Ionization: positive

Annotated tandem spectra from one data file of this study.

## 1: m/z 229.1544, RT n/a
55.0545 7 C4H7+
60.0811 4 C3H10N+
70.0653 14 C4H8N+
70.9520 2
83.0855 11 C6H11+
101.0598 4 C5H9O2+
111.0440 5 C6H7O2+
124.0756 2 C7H10NO+
129.0548 3 C6H9O3+
142.0861 26 C7H12NO2+ (C4H9NO lost)
194.1176 31 C11H16NO2+ (H2O + NH3 lost)
195.0646 2
195.0862 2
229.1545 100 C11H21N2O3+ precursor
Annotation?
Tentative composition C11H21N2O3+. Estimated probability 0.75.

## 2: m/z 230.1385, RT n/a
59.9910 10
83.0858 14 C6H11+
95.0489 11 C6H7O+
96.8838 11
149.0960 11 C10H13O+ (CH7NO3 lost)
188.0931 10
194.1175 77 C11H16NO2+ (2 H2O lost)
195.1025 100 C11H15O3+ (H2O + NH3 lost)
195.1373 58
213.1120 13 C11H17O4+ (NH3 lost)
Annotation?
The ion is C11H20NO4+. Estimated probability 0.91.
Candidates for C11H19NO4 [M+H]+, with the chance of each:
4-(3-amino-2-oxopropyl)-6-methyl-5-oxoheptanoic acid, CC(C)C(=O)C(CCC(=O)O)CC(=O)CN (17%)
none of these (83%)

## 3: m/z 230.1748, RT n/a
83.0855 5 C6H11+
84.0889 5
93.0704 4 C7H9+
93.9201 4
105.0112 5
105.0701 100 C8H9+
139.0724 9
194.1170 13
195.1035 20
Best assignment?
The ion is C12H24NO3+. Estimated probability 0.99.

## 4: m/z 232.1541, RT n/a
60.0810 7 C3H10N+
85.0283 100 C4H5O2+
173.0806 13 C8H13O4+ (C3H9N lost)
194.1168 7
232.1537 31 C11H22NO4+ precursor
Best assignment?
CAR 4:0, C11H22NO4, [M]+ (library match). Branching and the place of the chain on the backbone are not determined. (acylcarnitine)

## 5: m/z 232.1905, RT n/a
57.0703 14 C4H9+
70.0653 18 C4H8N+
88.0758 100 C4H10NO+
106.0864 45 C4H12NO2+
171.1381 52 C10H19O2+ (C2H7NO lost)
232.1908 20 C12H26NO3+ precursor
Identity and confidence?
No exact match. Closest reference: Lauryl diethanolamide, CCCCCCCCCCCC(=O)N(CCO)CCO ([M+H]+ 288.2533), shifted by -56.0626 (-C4H8). That gives C12H25NO3 ([M+H]+). Likely change: C4H8 fewer (shorter chain). Treat the relationship as a lead only.

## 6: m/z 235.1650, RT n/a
57.0700 10 C4H9+
118.0859 100 C5H12NO2+
179.1065 11
193.9295 6
195.0872 3
235.1684 40
Annotation?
The ion is C10H23N2O4+. Estimated probability 0.96.

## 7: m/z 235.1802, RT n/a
57.0704 4
70.0347 3
86.0966 100 C5H12N+
235.1779 10 C14H23N2O+ precursor
What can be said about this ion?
Likely formula C14H22N2O ([M+H]+, ion C14H23N2O+). Estimated probability 0.99.

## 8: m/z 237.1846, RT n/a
67.0545 46 C5H7+
69.0700 52 C5H9+
79.0544 46 C6H7+
81.0336 100 C5H5O+
81.0700 69 C6H9+
85.1013 47 C6H13+
93.0699 53 C7H9+
95.0855 69 C7H11+
107.0856 65 C8H11+
113.0961 73 C7H13O+
119.0493 76 C8H7O+
121.1013 46 C9H13+
195.1745 84 C13H23O+ (C2H2O lost)
237.1846 80 C15H25O2+ precursor
Best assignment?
The ion is C15H25O2+. Estimated probability 0.98.

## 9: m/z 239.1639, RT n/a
67.0544 6 C5H7+
71.0491 12 C4H7O+
81.0698 18 C6H9+
95.0854 18 C7H11+
97.0646 6 C6H9O+
107.0856 6 C8H11+
109.1011 18 C8H13+
119.0848 6 C9H11+
133.1014 7 C10H13+
194.1167 7
196.1406 7
197.1530 6 C12H21O2+ (C2H2O lost)
211.1689 17 C13H23O2+ (CO lost)
239.1634 100 C14H23O3+ precursor
Best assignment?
The ion is C14H23O3+. Estimated probability 1.00.

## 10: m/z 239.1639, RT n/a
67.0544 27 C5H7+
69.0699 20 C5H9+
71.0493 21 C4H7O+
79.0544 22 C6H7+
81.0699 37 C6H9+
91.0543 22 C7H7+
93.0701 28 C7H9+
95.0492 83 C6H7O+
95.0856 33 C7H11+
97.0648 36 C6H9O+
109.0648 28 C7H9O+
119.0855 16 C9H11+
221.1535 100 C14H21O2+ (H2O lost)
239.1637 96 C14H23O3+ precursor
Which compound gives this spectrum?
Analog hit: FA 18:2;O3 | [M+H-2H2O]+ | delta -54.0470 | -C4H6. Ion formula C14H23O3+. Treat the relationship as a lead only.

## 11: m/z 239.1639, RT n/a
67.0544 21 C5H7+
71.0494 25 C4H7O+
81.0698 42 C6H9+
85.0648 20 C5H9O+
93.0699 22 C7H9+
95.0490 20 C6H7O+
95.0854 36 C7H11+
109.1011 23 C8H13+
121.1010 18 C9H13+
123.0807 21 C8H11O+
133.1014 16 C10H13+
211.1687 23 C13H23O2+ (CO lost)
221.1532 32 C14H21O2+ (H2O lost)
239.1636 100 C14H23O3+ precursor
Best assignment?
The ion is C14H23O3+. Estimated probability 0.99.

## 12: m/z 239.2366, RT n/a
55.0547 24 C4H7+
57.0703 70 C4H9+
67.0545 41 C5H7+
69.0701 39 C5H9+
71.0858 56 C5H11+
72.9373 17
81.0700 69 C6H9+
83.0858 36 C6H11+
85.1014 37 C6H13+
95.0857 100 C7H11+
97.1013 23 C7H13+
109.1015 40 C8H13+
113.9639 14
123.1170 16 C9H15+
What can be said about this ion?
The ion is C16H31O+. Likely class: Fatty Acyls. Estimated probability 1.00.

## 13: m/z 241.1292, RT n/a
68.0496 6 C4H6N+
83.0604 21 C4H7N2+
95.0604 9 C5H7N2+
96.0681 5
97.0760 5 C5H9N2+
109.0761 28 C6H9N2+
124.0870 100 C6H10N3+
136.0871 7 C7H10N3+
Which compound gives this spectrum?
Likely formula C10H16N4O3 ([M+H]+, ion C10H17N4O3+). Likely class: Peptidomimetics. Estimated probability 0.96.
Candidates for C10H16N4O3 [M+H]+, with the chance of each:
Balenine, Cn1cnc(CC(NC(=O)CCN)C(=O)O)c1 (11%)
Anserine, Cn1cncc1CC(NC(=O)CCN)C(=O)O (5%)
none of these (84%)

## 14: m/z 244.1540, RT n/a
70.0686 4
83.0491 14 C5H7O+
85.0285 100 C4H5O2+
86.0962 3
101.0595 4 C5H9O2+
185.0810 20 C9H13O4+ (C3H9N lost)
194.1179 5
244.1541 21 C12H22NO4+ precursor
Best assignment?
CAR 5:1, C12H22NO4, [M]+ (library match). Belongs to acylcarnitine.

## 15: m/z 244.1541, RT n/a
55.9348 3
69.9429 5
86.0964 100 C5H12N+
132.1017 4
Which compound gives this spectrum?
The ion is C12H22NO4+. Likely class: Carboxylic acids and derivatives. Estimated probability 0.96.

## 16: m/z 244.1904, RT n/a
81.0699 11 C6H9+
83.0855 15 C6H11+
95.0855 14 C7H11+
97.1010 7 C7H13+
107.0853 9 C8H11+
121.1008 4
163.1482 11 C12H19+ (CH7NO3 lost)
180.1744 21 C12H22N+ (CH2O2 + H2O lost)
194.1173 9
195.1379 9 C12H19O2+ (CH7NO lost)
198.1852 4 C12H24NO+ (CH2O2 lost)
226.1799 100 C13H24NO2+ (H2O lost)
What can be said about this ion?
Likely formula C13H25NO3 ([M+H]+, ion C13H26NO3+). Likely class: Fatty Acyls. Estimated probability 0.96.
Candidates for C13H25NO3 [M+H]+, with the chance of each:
13-amino-13-oxotridecanoic acid, NC(=O)CCCCCCCCCCCC(=O)O (in silico) (21%)
none of these (79%)

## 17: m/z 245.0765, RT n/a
100.0395 16 C4H6NO2+
120.0446 13 C7H6NO+
125.0347 100 C5H5N2O2+
148.0395 15 C8H6NO2+ (CH7NO4 lost)
151.0504 11 C7H7N2O2+ (C2H6O4 lost)
155.0452 69 C6H7N2O3+ (C3H6O3 lost)
163.0502 30 C8H7N2O2+ (CH6O4 lost)
166.0497 13 C8H8NO3+ (CH5NO3 lost)
167.0456 29 C7H7N2O3+ (C2H6O3 lost)
179.0454 29 C8H7N2O3+ (CH6O3 lost)
191.0452 77 C9H7N2O3+ (3 H2O lost)
193.9303 11
195.0870 14
209.0560 73 C9H9N2O4+ (2 H2O lost)
Annotation?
[M+H]+ of Pseudouridine (C9H12N2O6); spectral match. c1(O)nc(O)ncc1C1OC(CO)C(O)C1O. Class: Nucleosides, nucleotides, and analogues > Nucleoside and nucleotide analogues.

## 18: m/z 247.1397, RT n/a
60.0557 5
70.0652 33 C4H8N+
90.0547 5 C3H8NO2+
112.0866 5 C5H10N3+
115.0863 12 C5H11N2O+
116.0705 26 C5H10NO2+
142.0862 4 C7H12NO2+
158.0914 4
175.1189 28 C6H15N4O2+ (C3H4O2 lost)
188.0916 39 C8H14NO4+ (CH5N3 lost)
194.1170 17 C9H14N4O+•
194.9400 6
195.1747 4
247.1396 100 C9H19N4O4+ precursor
What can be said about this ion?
Likely formula C9H18N4O4 ([M+H]+, ion C9H19N4O4+). Likely class: Carboxylic acids and derivatives. Estimated probability 0.90.
Candidates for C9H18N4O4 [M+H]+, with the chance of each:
Octopine, CC(NC(CCCNC(=N)N)C(=O)O)C(=O)O (12%)
CC(O)C(=O)NC(CCCNC(=N)N)C(=O)O (in silico) (8%)
none of these (80%)

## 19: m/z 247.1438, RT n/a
56.0496 3
60.0810 52 C3H10N+ protonated trimethylamine
118.0650 10 C8H8N+ (piece *c1c[nH]c2ccccc12)
144.0807 13 C10H10N+
146.0599 61 C9H8NO+
188.0705 100 C11H10NO2+ (C3H9N lost)
Identity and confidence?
Neutral formula C14H18N2O2 ([M+H]+); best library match Hypaphorine, SMILES C[N+](C)(C)C(Cc1c[nH]c2ccccc12)C(=O)[O-]. Compound class: Organic acids and derivatives > Carboxylic acids and derivatives.

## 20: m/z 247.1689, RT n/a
57.0702 24 C4H9+
68.9451 14
163.1117 7 C11H15O+ (C5H8O lost)
195.1741 3
203.1432 4
219.1742 100 C15H23O+ (CO lost)
226.8941 5
247.1690 47 C16H23O2+ precursor
Identity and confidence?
The ion is C16H23O2+. Estimated probability 0.99.
Candidates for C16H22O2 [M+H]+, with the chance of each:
CC(C)(C)c1cc(C=O)c(C(C)(C)C)cc1C=O (in silico) (11%)
none of these (89%)
